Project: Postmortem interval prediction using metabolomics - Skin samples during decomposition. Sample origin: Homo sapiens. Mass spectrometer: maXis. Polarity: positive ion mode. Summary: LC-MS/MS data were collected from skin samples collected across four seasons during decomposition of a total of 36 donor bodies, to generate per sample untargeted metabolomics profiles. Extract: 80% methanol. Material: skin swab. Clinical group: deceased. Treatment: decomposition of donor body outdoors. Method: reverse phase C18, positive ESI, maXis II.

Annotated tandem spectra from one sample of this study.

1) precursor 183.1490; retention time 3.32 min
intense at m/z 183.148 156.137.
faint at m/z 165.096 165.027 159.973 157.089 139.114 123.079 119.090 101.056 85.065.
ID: C10H19N2O+; most likely C10H18N2O as [M+H]+. No structure assigned. (p = 0.91).
Structure candidates for C10H18N2O [M+H]+, most likely first: 2-methyl-2-(oxolan-2-ylmethylamino)butanenitrile, CCC(C)(C#N)NCC1CCCO1, p=4%; 2-(oxolan-2-ylmethylamino)pentanenitrile, CCCC(C#N)NCC1CCCO1, p=3%; CN(CC1CCCO1)C(C)(C)C#N, p=3%; something else, p=90%
Annotated peaks: 183.148 = C10H19N2O+ (precursor); 156.137 = C9H18NO+ (loss of HCN); 123.079 = C8H11O+ (loss of C2H8N2); 85.065 = C5H9O+ (loss of C5H10N2)

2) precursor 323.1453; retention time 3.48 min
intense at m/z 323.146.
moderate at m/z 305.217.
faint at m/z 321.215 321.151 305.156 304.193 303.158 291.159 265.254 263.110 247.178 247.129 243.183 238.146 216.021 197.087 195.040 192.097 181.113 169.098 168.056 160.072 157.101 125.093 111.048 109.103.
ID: Unknown.

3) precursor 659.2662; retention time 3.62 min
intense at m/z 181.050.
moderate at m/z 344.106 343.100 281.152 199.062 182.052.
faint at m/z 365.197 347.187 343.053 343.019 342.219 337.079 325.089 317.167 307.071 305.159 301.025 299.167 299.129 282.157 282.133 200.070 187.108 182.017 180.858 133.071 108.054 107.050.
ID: Composition C34H43O13+; not identified further. (p = 0.91).
Annotated peaks: 281.152 = C19H21O2+; 199.062 = C9H11O5+; 181.050 = C9H9O4+; 107.050 = C7H7O+

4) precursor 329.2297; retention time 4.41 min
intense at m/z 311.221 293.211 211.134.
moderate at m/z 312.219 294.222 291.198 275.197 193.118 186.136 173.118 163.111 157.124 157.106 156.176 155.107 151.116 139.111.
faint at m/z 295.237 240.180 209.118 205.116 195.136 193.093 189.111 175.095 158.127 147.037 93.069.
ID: Best ion formula, uncertain: C18H33O5+. (p = 0.58).
Annotated peaks: 311.221 = C18H31O4+ (loss of H2O); 293.211 = C18H29O3+ (loss of 2 H2O); 211.134 = C12H19O3+; 189.111 = C9H17O4+; 175.095 = C8H15O4+; 173.118 = C9H17O3+; 163.111 = C11H15O+; 157.124 = C9H17O2+; 155.107 = C9H15O2+; 139.111 = C9H15O+; 93.069 = C7H9+

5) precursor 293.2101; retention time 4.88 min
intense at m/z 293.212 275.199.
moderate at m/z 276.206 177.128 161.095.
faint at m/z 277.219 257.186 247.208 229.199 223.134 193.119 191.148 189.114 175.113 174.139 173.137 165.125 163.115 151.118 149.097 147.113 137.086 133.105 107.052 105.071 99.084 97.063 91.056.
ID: Composition C18H29O3+; not identified further. (p = 0.97).
Annotated peaks: 293.212 = C18H29O3+ (precursor); 275.199 = C18H27O2+ (loss of H2O); 247.208 = C17H27O+ (loss of CH2O2); 223.134 = C13H19O3+ (loss of C5H10); 177.128 = C12H17O+; 175.113 = C12H15O+; 161.095 = C11H13O+; 149.097 = C10H13O+; 105.071 = C8H9+; 97.063 = C6H9O+

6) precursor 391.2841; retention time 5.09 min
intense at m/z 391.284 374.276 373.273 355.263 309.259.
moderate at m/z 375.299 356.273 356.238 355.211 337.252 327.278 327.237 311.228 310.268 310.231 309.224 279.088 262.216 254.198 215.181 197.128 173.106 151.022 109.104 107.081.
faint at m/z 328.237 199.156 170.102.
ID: Composition C24H39O4+; not identified further. Likely class: Steroids and steroid derivatives. (p = 0.99).
Annotated peaks: 391.284 = C24H39O4+ (precursor); 373.273 = C24H37O3+ (loss of H2O); 355.263 = C24H35O2+ (loss of 2 H2O); 337.252 = C24H33O+ (loss of 3 H2O); 309.259 = C23H33+ (loss of CH6O4); 309.224 = C22H29O+ (loss of C2H10O3); 215.181 = C16H23+

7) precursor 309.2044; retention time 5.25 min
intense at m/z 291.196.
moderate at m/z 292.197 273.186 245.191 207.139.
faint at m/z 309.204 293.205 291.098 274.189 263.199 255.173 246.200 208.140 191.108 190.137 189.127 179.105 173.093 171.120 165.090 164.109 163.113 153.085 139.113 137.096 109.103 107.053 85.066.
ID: C18H29O4+; most likely C18H28O4 as [M+H]+. No structure assigned. (p = 0.77).
Annotated peaks: 309.204 = C18H29O4+ (precursor); 291.196 = C18H27O3+ (loss of H2O); 273.186 = C18H25O2+ (loss of 2 H2O); 263.199 = C17H27O2+ (loss of CH2O2); 245.191 = C17H25O+ (loss of CH2O2 + H2O); 207.139 = C13H19O2+; 189.127 = C13H17O+; 165.090 = C10H13O2+; 163.113 = C11H15O+; 137.096 = C9H13O+; 85.066 = C5H9O+

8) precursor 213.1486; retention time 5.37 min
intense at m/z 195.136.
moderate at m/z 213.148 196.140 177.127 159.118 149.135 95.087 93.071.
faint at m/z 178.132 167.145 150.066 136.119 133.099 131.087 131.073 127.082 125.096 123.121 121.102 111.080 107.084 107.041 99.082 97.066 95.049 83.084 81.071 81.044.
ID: C12H21O3+; most likely C12H20O3 as [M+H]+. No structure assigned. (p = 0.81).
Structure candidates, most likely first: Dodecanedioic acid, O=C(O)CCCCCCCCCCC(=O)O as [M+H-H2O]+, p=17%; oxacyclotridecane-2,9-dione, O=C1CCCCCCC(=O)OCCCC1 as [M+H]+, p=5%; something else, p=78%
Annotated peaks: 213.148 = C12H21O3+ (precursor); 195.136 = C12H19O2+ (loss of H2O); 177.127 = C12H17O+ (loss of 2 H2O); 167.145 = C11H19O+ (loss of CH2O2); 159.118 = C12H15+ (loss of 3 H2O); 121.102 = C9H13+ (loss of C3H8O3); 107.084 = C8H11+; 99.082 = C6H11O+; 97.066 = C6H9O+; 95.087 = C7H11+; 93.071 = C7H9+

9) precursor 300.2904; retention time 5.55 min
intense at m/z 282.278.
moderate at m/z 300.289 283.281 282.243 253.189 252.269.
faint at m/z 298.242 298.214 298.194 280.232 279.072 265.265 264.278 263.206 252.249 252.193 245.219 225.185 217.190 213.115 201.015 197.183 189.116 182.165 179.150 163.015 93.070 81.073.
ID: Composition C18H38NO2+; not identified further. (p = 0.97).
Annotated peaks: 300.289 = C18H38NO2+ (precursor); 282.278 = C18H36NO+ (loss of H2O); 252.269 = C17H34N+ (loss of CH4O2); 93.070 = C7H9+

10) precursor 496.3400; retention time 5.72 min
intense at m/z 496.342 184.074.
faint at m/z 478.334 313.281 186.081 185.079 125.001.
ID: Composition C24H51NO7P+; not identified further. Likely class: Glycerophospholipids. (p = 0.99)

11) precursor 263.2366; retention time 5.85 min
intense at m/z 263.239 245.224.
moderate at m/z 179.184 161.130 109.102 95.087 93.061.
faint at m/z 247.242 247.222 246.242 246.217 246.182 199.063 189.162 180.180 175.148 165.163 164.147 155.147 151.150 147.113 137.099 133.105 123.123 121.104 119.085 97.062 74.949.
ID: Composition C18H31O+; not identified further. Possibly formed in the source. (p = 0.99).
Annotated peaks: 263.239 = C18H31O+ (precursor); 245.224 = C18H29+ (loss of H2O); 189.162 = C14H21+ (loss of C4H10O); 175.148 = C13H19+ (loss of C5H12O); 165.163 = C12H21+ (loss of C6H10O); 151.150 = C11H19+; 119.085 = C9H11+; 109.102 = C8H13+; 95.087 = C7H11+

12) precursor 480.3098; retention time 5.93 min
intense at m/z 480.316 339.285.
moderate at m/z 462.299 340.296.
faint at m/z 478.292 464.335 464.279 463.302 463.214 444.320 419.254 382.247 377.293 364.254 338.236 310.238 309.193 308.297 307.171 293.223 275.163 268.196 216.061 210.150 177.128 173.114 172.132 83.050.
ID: lysophosphatidylethanolamine; LPE 18:1; C23H46NO7P; [M+H]+.
Annotated peaks: 462.299 = C23H45NO6P+ (loss of H2O); 310.238 = C18H32NO3+; 308.297 = C20H38NO+; 216.061 = C5H15NO6P+; 172.132 = C9H18NO2+

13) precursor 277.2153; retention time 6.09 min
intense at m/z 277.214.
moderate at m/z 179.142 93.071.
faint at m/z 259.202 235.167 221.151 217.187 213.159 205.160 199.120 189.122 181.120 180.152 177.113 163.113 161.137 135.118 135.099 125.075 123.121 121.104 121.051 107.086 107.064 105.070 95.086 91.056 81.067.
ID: Composition C18H29O2+; not identified further. (p = 0.99).
Annotated peaks: 277.214 = C18H29O2+ (precursor); 235.167 = C15H23O2+ (loss of C3H6); 221.151 = C14H21O2+ (loss of C4H8); 205.160 = C14H21O+ (loss of C4H8O); 179.142 = C12H19O+ (loss of C6H10O); 163.113 = C11H15O+; 135.118 = C10H15+; 107.086 = C8H11+; 105.070 = C8H9+; 95.086 = C7H11+; 93.071 = C7H9+

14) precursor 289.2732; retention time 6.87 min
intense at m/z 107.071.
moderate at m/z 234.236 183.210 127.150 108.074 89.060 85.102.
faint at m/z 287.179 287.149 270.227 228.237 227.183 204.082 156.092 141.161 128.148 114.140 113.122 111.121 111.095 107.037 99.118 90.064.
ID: C17H37O3+; most likely C17H36O3 as [M+H]+. No structure assigned. (p = 0.93).
Structure candidates for C17H36O3 [M+H]+, most likely first: 2-(2-tridecoxyethoxy)ethanol, CCCCCCCCCCCCCOCCOCCO, p=16%; something else, p=84%
Annotated peaks: 183.210 = C13H27+; 127.150 = C9H19+; 107.071 = C4H11O3+; 99.118 = C7H15+; 85.102 = C6H13+

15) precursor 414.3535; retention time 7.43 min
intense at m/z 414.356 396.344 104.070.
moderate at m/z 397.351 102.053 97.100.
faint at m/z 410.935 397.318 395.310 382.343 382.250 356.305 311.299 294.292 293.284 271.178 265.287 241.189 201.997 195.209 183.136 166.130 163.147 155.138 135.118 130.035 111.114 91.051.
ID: Composition C24H48NO4+; not identified further. Likely class: Carboxylic acids and derivatives. (p = 1.00).
Annotated peaks: 414.356 = C24H48NO4+ (precursor); 396.344 = C24H46NO3+ (loss of H2O); 293.284 = C20H37O+; 265.287 = C19H37+; 135.118 = C10H15+; 104.070 = C4H10NO2+; 102.053 = C4H8NO2+; 97.100 = C7H13+
